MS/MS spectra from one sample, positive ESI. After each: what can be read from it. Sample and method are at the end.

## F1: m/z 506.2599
strong (>30%): 149.0963 [C10H13O+] 167.1069 [C10H15O2+] 191.1068 [C12H15O2+] 223.1331 [C13H19O3+] 241.1437 [C13H21O4+]
medium (5-30%): 107.0856 [C8H11+] 121.1011 131.0857 145.1013 [C11H13+] 163.1118 [C11H15O+] 205.1224 [C13H17O2+] 209.1177 [C12H17O3+]
weak (<5%): 121.0649 [C8H9O+] 227.1283 [C12H19O4+]
-> Level 4: C23H36O11 | [M+NH4]+. Retention time: 7.8 min.

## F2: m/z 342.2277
strong (>30%): 101.0598 [C5H9O2+] 121.1013 123.0805 139.0754 [C8H11O2+] 261.1851 [C17H25O2+ loss of CH7NO3] 271.1695 [C18H23O2+ loss of H9NO3] 289.1798 [C18H25O3+ loss of 2 H2O + NH3] 307.1898 [C18H27O4+ loss of H2O + NH3] 310.2167
medium (5-30%): 113.0598 [C6H9O2+] 151.0753 [C9H11O2+ loss of C9H21NO3] 179.1068 [C11H15O2+ loss of C7H17NO3] 243.1748 [C17H23O+ loss of CH9NO4] 325.2009 [C18H29O5+ loss of NH3]
-> The ion is C18H32NO5+. Retention time: 7.8 min.

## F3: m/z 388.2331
strong (>30%): 97.0648 [C6H9O+] 109.1012 [C8H13+] 115.0755 [C6H11O2+] 121.1012 123.0805 131.0856 149.0963 [C10H13O+] 155.1069 [C9H15O2+] 163.1118 [C11H15O+] 167.1069 [C10H15O2+] 191.1068 [C12H15O2+ loss of C7H19NO5] 209.1171 [C12H17O3+ loss of C7H17NO4] 223.1333 [C13H19O3+ loss of C6H15NO4]
medium (5-30%): 145.1014 [C11H13+]
-> Likely formula C19H30O7 ([M+NH4]+, ion C19H34NO7+). Retention time: 7.8 min.

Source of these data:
Organism or sample type: Pseudo-nitzschia cuspidata
Instrument: Q Exactive
Study design: Cultures of the diatom Pseudo-nitzschia cuspidata treated with jasmonic acid were analysed by LC-MS on a Q Exactive, alongside domoic acid and related standards, blanks and QC runs.
Treatment: jasmonic acid
Method: Q Exactive
Study: 220420 PcuspJA EnvMetabOrbi
Keywords: Ocean
MassIVE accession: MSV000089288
